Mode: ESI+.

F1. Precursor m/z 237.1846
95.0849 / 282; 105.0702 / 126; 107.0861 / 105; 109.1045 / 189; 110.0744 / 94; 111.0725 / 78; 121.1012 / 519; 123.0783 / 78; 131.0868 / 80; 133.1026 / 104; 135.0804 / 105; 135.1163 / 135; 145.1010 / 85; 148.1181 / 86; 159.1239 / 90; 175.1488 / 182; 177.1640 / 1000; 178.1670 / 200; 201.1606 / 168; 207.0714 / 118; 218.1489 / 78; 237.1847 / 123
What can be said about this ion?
Ion formula C15H25O2+; adduct and structure open. Observed at 196 s.
Peaks: 237.1847: C15H25O2+ precursor; 177.1640: C13H21+ loss of C2H4O2; 175.1488: C13H19+ loss of C2H6O2; 135.1163: C10H15+; 135.0804: C9H11O+; 121.1012: C9H13+; 107.0861: C8H11+; 105.0702: C8H9+; 95.0849: C7H11+

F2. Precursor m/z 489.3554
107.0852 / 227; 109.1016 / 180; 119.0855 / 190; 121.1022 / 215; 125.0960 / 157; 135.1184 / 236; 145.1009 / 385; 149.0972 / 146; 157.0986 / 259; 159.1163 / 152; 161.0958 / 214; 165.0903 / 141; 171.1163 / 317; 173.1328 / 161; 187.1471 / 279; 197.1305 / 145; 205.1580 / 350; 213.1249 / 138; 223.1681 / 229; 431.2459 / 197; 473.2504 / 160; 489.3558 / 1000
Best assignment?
Ion formula C30H49O5+; adduct and structure open. Likely class: Prenol lipids. Observed at 247 s.
Peaks: 489.3558: C30H49O5+ precursor; 223.1681: C14H23O2+; 205.1580: C14H21O+; 187.1471: C14H19+; 173.1328: C13H17+; 171.1163: C13H15+; 165.0903: C10H13O2+; 161.0958: C11H13O+; 159.1163: C12H15+; 145.1009: C11H13+; 125.0960: C8H13O+; 119.0855: C9H11+; 109.1016: C8H13+; 107.0852: C8H11+

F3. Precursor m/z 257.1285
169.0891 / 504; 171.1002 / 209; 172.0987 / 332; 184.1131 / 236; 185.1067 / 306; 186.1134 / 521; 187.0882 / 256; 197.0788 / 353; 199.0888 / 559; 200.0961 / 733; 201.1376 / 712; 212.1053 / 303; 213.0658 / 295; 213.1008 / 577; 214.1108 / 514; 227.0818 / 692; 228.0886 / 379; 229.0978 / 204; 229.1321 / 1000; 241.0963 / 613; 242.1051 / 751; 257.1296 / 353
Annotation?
Ion formula C15H17N2O2+; adduct and structure open. Observed at 255 s.
Peaks: 257.1296: C15H17N2O2+ precursor; 242.1051: C14H14N2O2+•; 241.0963: C14H13N2O2+ loss of CH4; 229.1321: C14H17N2O+ loss of CO; 229.0978: C13H13N2O2+ loss of C2H4; 228.0886: C13H12N2O2+•; 227.0818: C13H11N2O2+ loss of C2H6; 214.1108: C13H14N2O+•; 213.0658: C12H9N2O2+ loss of C3H8; 201.1376: C13H17N2+ loss of C2O2; 185.1067: C12H13N2+ loss of C3H4O2; 172.0987: C11H12N2+•; 169.0891: C12H11N+•

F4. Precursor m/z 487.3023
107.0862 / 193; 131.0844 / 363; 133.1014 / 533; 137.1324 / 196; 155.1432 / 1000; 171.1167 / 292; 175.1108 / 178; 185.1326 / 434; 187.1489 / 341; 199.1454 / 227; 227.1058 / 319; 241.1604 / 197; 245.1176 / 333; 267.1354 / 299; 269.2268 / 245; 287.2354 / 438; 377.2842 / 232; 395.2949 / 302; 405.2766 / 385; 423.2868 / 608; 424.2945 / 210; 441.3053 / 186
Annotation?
Ion formula C29H43O6+; adduct and structure open. Observed at 285 s.
Peaks: 423.2868: C28H39O3+ loss of CH2O2 + H2O; 405.2766: C28H37O2+ loss of CH6O4; 395.2949: C27H39O2+ loss of C2H4O4; 377.2842: C27H37O+; 287.2354: C20H31O+; 269.2268: C20H29+; 245.1176: C15H17O3+; 227.1058: C15H15O2+; 187.1489: C14H19+; 185.1326: C14H17+; 175.1108: C12H15O+; 171.1167: C13H15+; 155.1432: C10H19O+; 137.1324: C10H17+; 133.1014: C10H13+; 107.0862: C8H11+

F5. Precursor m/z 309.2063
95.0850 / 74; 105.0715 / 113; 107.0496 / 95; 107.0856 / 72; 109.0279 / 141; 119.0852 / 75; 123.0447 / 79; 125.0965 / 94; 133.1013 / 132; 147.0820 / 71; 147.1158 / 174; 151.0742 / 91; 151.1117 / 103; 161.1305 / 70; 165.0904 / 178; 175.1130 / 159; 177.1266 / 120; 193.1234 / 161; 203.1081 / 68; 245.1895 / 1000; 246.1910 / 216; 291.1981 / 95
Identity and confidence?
Ion formula C18H29O4+; adduct and structure open. Observed at 327 s.
Peaks: 245.1895: C17H25O+ loss of CH2O2 + H2O; 177.1266: C12H17O+; 165.0904: C10H13O2+; 151.1117: C10H15O+; 147.1158: C11H15+; 133.1013: C10H13+; 125.0965: C8H13O+; 123.0447: C7H7O2+; 119.0852: C9H11+; 109.0279: C6H5O2+; 107.0856: C8H11+; 107.0496: C7H7O+; 95.0850: C7H11+

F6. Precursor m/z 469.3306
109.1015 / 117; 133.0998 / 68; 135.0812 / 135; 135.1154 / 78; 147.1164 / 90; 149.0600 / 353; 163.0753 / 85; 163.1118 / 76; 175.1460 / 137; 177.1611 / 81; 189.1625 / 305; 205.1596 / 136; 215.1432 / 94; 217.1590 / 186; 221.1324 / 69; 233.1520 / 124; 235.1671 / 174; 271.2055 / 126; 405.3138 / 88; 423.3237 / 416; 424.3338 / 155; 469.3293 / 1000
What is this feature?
Ion formula C30H45O4+; adduct and structure open. Observed at 388 s.
Peaks: 469.3293: C30H45O4+ precursor; 424.3338: C29H44O2+•; 423.3237: C29H43O2+ loss of CH2O2; 405.3138: C29H41O+ loss of CH2O2 + H2O; 271.2055: C19H27O+; 221.1324: C17H17+; 217.1590: C15H21O+; 215.1432: C15H19O+; 163.1118: C11H15O+; 163.0753: C10H11O2+; 149.0600: C9H9O2+; 147.1164: C11H15+; 135.0812: C9H11O+; 109.1015: C8H13+

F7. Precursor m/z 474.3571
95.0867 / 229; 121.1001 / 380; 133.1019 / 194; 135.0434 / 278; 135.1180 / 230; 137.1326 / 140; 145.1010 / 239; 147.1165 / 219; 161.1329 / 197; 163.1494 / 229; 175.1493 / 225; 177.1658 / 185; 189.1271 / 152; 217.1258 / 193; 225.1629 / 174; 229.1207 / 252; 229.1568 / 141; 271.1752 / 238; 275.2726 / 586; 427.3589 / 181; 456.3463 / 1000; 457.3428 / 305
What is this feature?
Ion formula C29H48NO4+; adduct and structure open. Observed at 397 s.
Peaks: 456.3463: C29H46NO3+ loss of H2O; 275.2726: C20H35+; 225.1629: C17H21+; 189.1271: C13H17O+; 161.1329: C12H17+; 147.1165: C11H15+; 145.1010: C11H13+; 137.1326: C10H17+; 135.0434: C8H7O2+; 133.1019: C10H13+; 121.1001: C9H13+

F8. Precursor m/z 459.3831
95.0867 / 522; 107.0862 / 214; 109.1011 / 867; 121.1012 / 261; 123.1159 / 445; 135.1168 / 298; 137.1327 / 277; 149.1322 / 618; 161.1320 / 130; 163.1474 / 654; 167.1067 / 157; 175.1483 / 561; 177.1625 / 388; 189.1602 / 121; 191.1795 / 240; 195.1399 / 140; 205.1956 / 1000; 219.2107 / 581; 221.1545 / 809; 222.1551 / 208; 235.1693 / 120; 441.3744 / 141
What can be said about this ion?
Ion C30H51O3+, likely [M+H]+ of C30H50O3; structure open. Observed at 501 s.
Peaks: 441.3744: C30H49O2+ loss of H2O; 235.1693: C15H23O2+; 221.1545: C14H21O2+; 219.2107: C16H27+; 205.1956: C15H25+; 191.1795: C14H23+; 175.1483: C13H19+; 167.1067: C10H15O2+; 163.1474: C12H19+; 161.1320: C12H17+; 149.1322: C11H17+; 137.1327: C10H17+; 135.1168: C10H15+; 123.1159: C9H15+; 121.1012: C9H13+; 109.1011: C8H13+; 107.0862: C8H11+

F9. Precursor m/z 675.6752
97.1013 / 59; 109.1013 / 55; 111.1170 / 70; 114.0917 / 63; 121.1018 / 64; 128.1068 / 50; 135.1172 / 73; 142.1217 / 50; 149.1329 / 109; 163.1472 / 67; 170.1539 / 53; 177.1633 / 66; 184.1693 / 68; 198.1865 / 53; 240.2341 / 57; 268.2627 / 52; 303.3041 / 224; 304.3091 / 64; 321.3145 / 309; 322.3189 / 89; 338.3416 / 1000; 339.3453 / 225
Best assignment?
Ion formula C44H87N2O2+; adduct and structure open. Observed at 506 s.
Peaks: 338.3416: C22H44NO+; 321.3145: C22H41O+; 303.3041: C22H39+; 268.2627: C17H34NO+; 184.1693: C11H22NO+; 177.1633: C13H21+; 170.1539: C10H20NO+; 163.1472: C12H19+; 149.1329: C11H17+; 142.1217: C8H16NO+; 135.1172: C10H15+; 128.1068: C7H14NO+; 121.1018: C9H13+; 114.0917: C6H12NO+; 111.1170: C8H15+; 109.1013: C8H13+; 97.1013: C7H13+

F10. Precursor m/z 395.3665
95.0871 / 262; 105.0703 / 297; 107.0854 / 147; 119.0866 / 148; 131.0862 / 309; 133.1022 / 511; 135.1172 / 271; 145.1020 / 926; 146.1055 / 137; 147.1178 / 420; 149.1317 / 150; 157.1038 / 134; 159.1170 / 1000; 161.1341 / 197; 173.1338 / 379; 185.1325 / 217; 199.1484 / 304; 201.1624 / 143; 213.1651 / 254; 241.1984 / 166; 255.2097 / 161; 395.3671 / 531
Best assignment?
Ion formula C29H47+; adduct and structure open. This ion alone may not settle the call. Observed at 507 s.
Peaks: 395.3671: C29H47+ precursor; 255.2097: C19H27+; 199.1484: C15H19+; 185.1325: C14H17+; 159.1170: C12H15+; 149.1317: C11H17+; 145.1020: C11H13+; 135.1172: C10H15+; 131.0862: C10H11+; 107.0854: C8H11+; 105.0703: C8H9+

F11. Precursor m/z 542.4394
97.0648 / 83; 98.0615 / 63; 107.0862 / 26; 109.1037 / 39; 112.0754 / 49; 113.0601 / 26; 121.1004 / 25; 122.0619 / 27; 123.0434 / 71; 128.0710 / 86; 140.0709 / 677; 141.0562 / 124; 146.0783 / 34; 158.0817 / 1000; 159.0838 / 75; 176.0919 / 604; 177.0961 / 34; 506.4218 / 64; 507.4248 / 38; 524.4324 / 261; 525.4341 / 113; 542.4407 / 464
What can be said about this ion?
Best ion formula, uncertain: C31H60NO6+. This ion alone may not settle the call. Observed at 511 s.
Peaks: 542.4407: C31H60NO6+ precursor; 524.4324: C31H58NO5+ loss of H2O; 506.4218: C31H56NO4+ loss of 2 H2O; 176.0919: C7H14NO4+; 158.0817: C7H12NO3+; 123.0434: C7H7O2+; 97.0648: C6H9O+

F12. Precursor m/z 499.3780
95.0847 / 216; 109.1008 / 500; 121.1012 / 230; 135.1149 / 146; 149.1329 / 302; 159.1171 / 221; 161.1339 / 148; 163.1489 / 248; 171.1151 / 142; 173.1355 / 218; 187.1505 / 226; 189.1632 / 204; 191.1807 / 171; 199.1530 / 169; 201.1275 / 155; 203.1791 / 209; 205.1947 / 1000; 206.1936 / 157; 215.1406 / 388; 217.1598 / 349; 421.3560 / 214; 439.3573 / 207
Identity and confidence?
Ion formula C32H51O4+; adduct and structure open. Observed at 521 s.
Peaks: 439.3573: C30H47O2+ loss of C2H4O2; 205.1947: C15H25+; 203.1791: C15H23+; 201.1275: C14H17O+; 189.1632: C14H21+; 163.1489: C12H19+; 159.1171: C12H15+; 149.1329: C11H17+; 121.1012: C9H13+; 109.1008: C8H13+; 95.0847: C7H11+

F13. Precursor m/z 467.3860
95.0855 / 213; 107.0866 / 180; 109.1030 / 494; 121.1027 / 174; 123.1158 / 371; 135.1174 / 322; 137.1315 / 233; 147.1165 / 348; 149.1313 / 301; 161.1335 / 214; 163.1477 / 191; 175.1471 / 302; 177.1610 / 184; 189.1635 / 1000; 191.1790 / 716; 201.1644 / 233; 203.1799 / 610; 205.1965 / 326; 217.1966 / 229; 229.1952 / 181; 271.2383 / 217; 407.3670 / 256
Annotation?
Ion formula C32H51O2+; adduct and structure open. Likely class: Prenol lipids. Observed at 537 s.
Peaks: 407.3670: C30H47+ loss of C2H4O2; 229.1952: C17H25+; 203.1799: C15H23+; 201.1644: C15H21+; 191.1790: C14H23+; 189.1635: C14H21+; 175.1471: C13H19+; 163.1477: C12H19+; 147.1165: C11H15+; 137.1315: C10H17+; 135.1174: C10H15+; 123.1158: C9H15+; 95.0855: C7H11+

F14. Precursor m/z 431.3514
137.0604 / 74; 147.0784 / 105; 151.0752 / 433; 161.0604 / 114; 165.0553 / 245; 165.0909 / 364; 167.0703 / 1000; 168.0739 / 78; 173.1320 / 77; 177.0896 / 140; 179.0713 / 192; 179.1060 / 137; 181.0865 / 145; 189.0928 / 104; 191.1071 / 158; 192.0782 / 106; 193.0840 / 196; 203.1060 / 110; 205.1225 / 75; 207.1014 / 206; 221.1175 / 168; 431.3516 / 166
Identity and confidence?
Best ion formula, uncertain: C28H47O3+. Observed at 551 s.
Peaks: 431.3516: C28H47O3+ precursor; 221.1175: C13H17O3+; 207.1014: C12H15O3+; 205.1225: C13H17O2+; 203.1060: C13H15O2+; 192.0782: C11H12O3+•; 191.1071: C12H15O2+; 181.0865: C10H13O3+; 179.1060: C11H15O2+; 173.1320: C13H17+; 167.0703: C9H11O3+; 165.0909: C10H13O2+; 165.0553: C9H9O3+; 161.0604: C10H9O2+; 151.0752: C9H11O2+; 137.0604: C8H9O2+

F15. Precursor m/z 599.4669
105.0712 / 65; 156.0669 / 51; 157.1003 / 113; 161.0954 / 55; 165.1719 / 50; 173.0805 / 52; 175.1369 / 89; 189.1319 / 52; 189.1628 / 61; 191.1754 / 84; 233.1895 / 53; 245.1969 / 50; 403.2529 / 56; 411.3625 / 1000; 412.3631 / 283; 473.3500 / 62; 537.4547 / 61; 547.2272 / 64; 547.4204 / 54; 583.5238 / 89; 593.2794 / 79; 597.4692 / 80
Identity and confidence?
Ion formula C38H63O5+; adduct and structure open. Observed at 553 s.
Peaks: 411.3625: C29H47O+; 233.1895: C16H25O+; 189.1628: C14H21+; 173.0805: C8H13O4+; 161.0954: C11H13O+; 157.1003: C12H13+

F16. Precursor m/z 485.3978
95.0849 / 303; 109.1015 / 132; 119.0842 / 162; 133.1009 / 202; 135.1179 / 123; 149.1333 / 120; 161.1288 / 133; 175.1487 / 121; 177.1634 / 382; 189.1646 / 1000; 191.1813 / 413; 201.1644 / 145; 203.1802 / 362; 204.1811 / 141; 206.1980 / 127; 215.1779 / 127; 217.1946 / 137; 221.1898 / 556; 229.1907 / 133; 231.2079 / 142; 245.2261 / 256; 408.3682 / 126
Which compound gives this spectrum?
Ion C32H53O3+, likely [M+H]+ of C32H52O3; structure open. Likely class: Prenol lipids. Observed at 561 s.
Peaks: 245.2261: C18H29+; 221.1898: C15H25O+; 217.1946: C16H25+; 203.1802: C15H23+; 201.1644: C15H21+; 189.1646: C14H21+; 177.1634: C13H21+; 175.1487: C13H19+; 149.1333: C11H17+; 133.1009: C10H13+; 109.1015: C8H13+; 95.0849: C7H11+

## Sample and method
Sample origin: Atta texana
Acquired on: maXis
Sample metadata: setting: fungus garden layer C; extract: dichloromethane-methanol (2:1); method: C18 reversed phase LC, maXis Q-TOF, ESI positive; material: fungus garden
Title: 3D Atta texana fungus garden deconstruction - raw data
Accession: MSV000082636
